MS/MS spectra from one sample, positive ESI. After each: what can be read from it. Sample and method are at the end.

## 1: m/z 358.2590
358.2575 (23, C19H36NO5+ precursor), 293.2108 (20, C18H29O3+ (loss of CH7NO2)), 283.1896 (19, C16H27O4+ (loss of C3H9NO)), 228.1596 (36, C12H22NO3+), 211.1331 (66, C12H19O3+), 210.1490 (34, C12H20NO2+), 172.1333 (100, C9H18NO2+), 86.0965 (35, C5H12N+), 74.0603 (29, C3H8NO+), 72.0447 (32, C3H6NO+)
Interpretation: Ion formula probably C19H36NO5+. (p = 0.84). tR 164 s.

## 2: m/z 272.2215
272.2216 (100, C15H30NO3+ precursor), 254.2112 (57, C15H28NO2+ (loss of H2O)), 236.2008 (19, C15H26NO+ (loss of 2 H2O)), 158.1176 (59, C8H16NO2+), 140.1069 (25, C8H14NO+), 114.1277 (10, C7H16N+), 99.0804 (11, C6H11O+), 97.1011 (11, C7H13+), 95.0855 (19, C7H11+), 71.0858 (10, C5H11+)
Interpretation: Ion C15H30NO3+, likely [M+H]+ of C15H29NO3; structure open. (p = 0.72). tR 154 s.

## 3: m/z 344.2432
326.2322 (9, C18H32NO4+ (loss of H2O)), 283.1898 (40, C16H27O4+ (loss of C2H7NO)), 230.1387 (11, C11H20NO4+), 196.1332 (17, C11H18NO2+), 172.1332 (100, C9H18NO2+), 170.1176 (10, C9H16NO2+), 142.1227 (24, C8H16NO+), 100.1120 (44, C6H14N+), 99.0804 (19, C6H11O+), 60.0448 (16, C2H6NO+)
Interpretation: The ion is C18H34NO5+. (p = 0.98). tR 162 s.

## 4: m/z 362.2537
344.2462 (15), 291.1946 (31, C18H27O3+ (loss of H9NO3)), 160.1333 (17, C8H18NO2+), 99.0804 (16, C6H11O+), 95.0855 (19, C7H11+), 93.0699 (16, C7H9+), 86.0965 (19), 81.0701 (26, C6H9+), 74.0603 (30), 60.0448 (100)
Interpretation: Ion formula probably C18H36NO6+. (p = 0.77). tR 155 s.

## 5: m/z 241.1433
241.1434 (67, C13H21O4+ precursor), 223.1330 (100, C13H19O3+ (loss of H2O)), 173.0962 (42, C12H13O+ (loss of CH8O3)), 163.1118 (60, C11H15O+ (loss of C2H6O3)), 145.1013 (53, C11H13+ (loss of C2H8O4)), 121.1012 (39), 111.0441 (77, C6H7O2+), 93.0699 (35, C7H9+), 81.0700 (38, C6H9+), 67.0546 (36, C5H7+)
Interpretation: The ion is C13H21O4+. (p = 1.00). tR 153 s.

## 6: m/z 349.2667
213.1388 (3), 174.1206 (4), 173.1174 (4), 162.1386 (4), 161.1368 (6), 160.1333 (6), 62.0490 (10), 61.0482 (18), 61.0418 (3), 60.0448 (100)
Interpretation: Unknown. tR 158 s.

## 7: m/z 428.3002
428.3030 (23, C23H42NO6+ precursor), 410.2915 (11, C23H40NO5+ (loss of H2O)), 293.2103 (10, C18H29O3+), 216.1597 (6, C11H22NO3+), 125.0962 (7, C8H13O+), 118.0863 (19, C5H12NO2+), 116.0707 (100, C5H10NO2+), 100.0757 (7, C5H10NO+), 72.0811 (8, C4H10N+), 70.0655 (64, C4H8N+)
Interpretation: The ion is C23H42NO6+. Class: Carboxylic acids and derivatives. (p = 0.92). tR 167 s.

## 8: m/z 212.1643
195.1380 (28, C12H19O2+ (loss of NH3)), 159.1169 (42, C12H15+ (loss of 2 H2O + NH3)), 149.1326 (79, C11H17+ (loss of CH5NO2)), 135.1168 (35, C10H15+ (loss of C2H7NO2)), 133.1012 (30, C10H13+ (loss of C2H9NO2)), 107.0855 (38, C8H11+), 95.0855 (28, C7H11+), 93.0699 (79, C7H9+), 81.0700 (100, C6H9+), 67.0546 (70, C5H7+)
Interpretation: The ion is C12H22NO2+. (p = 1.00). tR 165 s.

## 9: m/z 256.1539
238.1438 (34, C13H20NO3+ (loss of H2O)), 224.1283 (21, C12H18NO3+ (loss of CH4O)), 206.1177 (78, C12H16NO2+ (loss of CH6O2)), 193.1223 (100, C12H17O2+ (loss of CH5NO2)), 188.1070 (52, C12H14NO+ (loss of CH8O3)), 178.1227 (30, C11H16NO+ (loss of C2H6O3)), 161.0961 (15, C11H13O+ (loss of C2H9NO3)), 140.0706 (54, C7H10NO2+), 112.0757 (67, C6H10NO+), 110.0237 (28, C5H4NO2+)
Interpretation: The ion is C13H22NO4+. (p = 0.98). tR 153 s.

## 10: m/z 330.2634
277.2157 (37, C18H29O2+ (loss of 2 H2O + NH3)), 189.1121 (94, C9H17O4+), 172.1332 (32, C9H18NO2+), 140.1433 (38), 125.0961 (100, C8H13O+), 99.0804 (73, C6H11O+), 97.1012 (80, C7H13+), 83.0856 (35, C6H11+), 81.0700 (26, C6H9+), 71.0858 (76, C5H11+)
Interpretation: The ion is C18H36NO4+. Class: Fatty Acyls. (p = 1.00). tR 158 s.

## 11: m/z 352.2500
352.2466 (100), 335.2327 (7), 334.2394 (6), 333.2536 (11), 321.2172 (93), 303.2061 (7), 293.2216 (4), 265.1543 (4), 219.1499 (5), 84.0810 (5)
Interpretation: No annotation. tR 167 s.

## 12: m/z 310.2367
310.2371 (100, C18H32NO3+ precursor), 293.2230 (7), 292.2268 (45, C18H30NO2+ (loss of H2O)), 196.1332 (4, C11H18NO2+), 178.1227 (3, C11H16NO+), 156.0769 (3), 156.0113 (3), 138.1277 (9, C9H16N+), 109.1012 (3, C8H13+), 67.0553 (3)
Interpretation: The ion is C18H32NO3+. (p = 0.99). tR 158 s.

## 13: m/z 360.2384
173.1178 (26, C9H17O3+), 172.1332 (47, C9H18NO2+), 109.1012 (25, C8H13+), 107.0855 (24, C8H11+), 97.0648 (23, C6H9O+), 95.0855 (37, C7H11+), 93.0699 (28, C7H9+), 79.0544 (32, C6H7+), 74.0603 (100), 67.0546 (33, C5H7+)
Interpretation: The ion is C18H34NO6+. (p = 0.99). tR 163 s.

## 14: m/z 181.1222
181.1217 (46, C11H17O2+ precursor), 163.1118 (100, C11H15O+ (loss of H2O)), 145.1013 (52, C11H13+ (loss of 2 H2O)), 135.1169 (100, C10H15+ (loss of CH2O2)), 121.1012 (49), 107.0856 (58, C8H11+ (loss of C3H6O2)), 95.0855 (81, C7H11+ (loss of C4H6O2)), 93.0699 (76, C7H9+ (loss of C4H8O2)), 81.0700 (43, C6H9+), 79.0544 (49, C6H7+)
Interpretation: The ion is C11H17O2+. (p = 1.00). tR 166 s.

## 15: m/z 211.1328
193.1223 (52, C12H17O2+ (loss of H2O)), 175.1118 (27, C12H15O+ (loss of 2 H2O)), 147.1168 (29, C11H15+ (loss of CH2O2 + H2O)), 119.0855 (25, C9H11+ (loss of C3H8O3)), 95.0491 (39, C6H7O+), 91.0542 (27, C7H7+), 83.0856 (45, C6H11+), 83.0492 (35, C5H7O+), 81.0700 (33, C6H9+), 81.0336 (100, C5H5O+)
Interpretation: The ion is C12H19O3+. (p = 1.00). tR 153 s.

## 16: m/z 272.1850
272.1850 (30, C14H26NO4+ precursor), 226.1803 (41, C13H24NO2+ (loss of CH2O2)), 118.0863 (74, C5H12NO2+), 109.1013 (41, C8H13+), 100.0757 (24, C5H10NO+), 95.0856 (30, C7H11+), 88.0394 (28, C3H6NO2+), 86.0966 (27, C5H12N+), 72.0810 (100, C4H10N+), 67.0546 (35, C5H7+)
Interpretation: The ion is C14H26NO4+. (p = 0.99). tR 166 s.

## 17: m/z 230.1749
212.1646 (53, C12H22NO2+ (loss of H2O)), 170.1903 (100), 170.1176 (56, C9H16NO2+ (loss of C3H8O)), 156.1019 (18, C8H14NO2+ (loss of C4H10O)), 152.1069 (12, C9H14NO+ (loss of C3H10O2)), 124.1121 (14, C8H14N+), 107.0855 (7, C8H11+), 100.1120 (15, C6H14N+), 60.0812 (11, C3H10N+), 57.0703 (7, C4H9+)
Interpretation: Ion C12H24NO3+, likely [M+H]+ of C12H23NO3; structure open. (p = 0.84). tR 152 s.
Candidates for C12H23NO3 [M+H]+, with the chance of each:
  CC(C)NC(=O)CCCCCCCC(=O)O (in silico): 13%
  CCCNC(=O)CCCCCCCC(=O)O (in silico): 5%
  something else: 82%

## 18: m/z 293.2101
293.2103 (59, C18H29O3+ precursor), 276.1955 (33), 275.2000 (26, C18H27O2+ (loss of H2O)), 223.1330 (17, C13H19O3+ (loss of C5H10)), 163.1118 (18, C11H15O+), 151.1118 (100, C10H15O+), 95.0855 (16, C7H11+), 95.0491 (48, C6H7O+), 81.0700 (15, C6H9+), 71.0858 (13, C5H11+)
Interpretation: The ion is C18H29O3+. (p = 1.00). tR 154 s.

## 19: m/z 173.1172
173.1175 (9, C9H17O3+ precursor), 154.1227 (16), 150.0143 (8), 119.0856 (7, C9H11+ (loss of 3 H2O)), 110.1045 (7), 109.1012 (100, C8H13+ (loss of CH2O2 + H2O)), 95.0855 (15, C7H11+ (loss of C2H6O3)), 83.0856 (7, C6H11+ (loss of C3H6O3)), 81.0701 (10, C6H9+ (loss of C3H8O3)), 67.0546 (72, C5H7+)
Interpretation: Ion C9H17O3+, likely [M+H]+ of C9H16O3; structure open. (p = 0.93). tR 153 s.

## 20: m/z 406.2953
406.2970 (100, C24H40NO4+ precursor), 389.2871 (5), 388.2857 (33, C24H38NO3+ (loss of H2O)), 370.2767 (3), 353.2478 (4, C24H33O2+ (loss of 2 H2O + NH3)), 159.1167 (3, C12H15+), 118.0499 (9, C4H8NO3+), 95.0855 (4, C7H11+), 81.0700 (4, C6H9+), 72.0447 (3, C3H6NO+)
Interpretation: The ion is C24H40NO4+. (p = 1.00). tR 161 s.

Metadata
Source given for the study: environmental samples
Acquired on: Q Exactive
Preparation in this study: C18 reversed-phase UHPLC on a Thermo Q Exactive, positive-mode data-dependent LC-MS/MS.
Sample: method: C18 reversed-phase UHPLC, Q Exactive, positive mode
Dataset: EMP 500 Metabolomics
Accession: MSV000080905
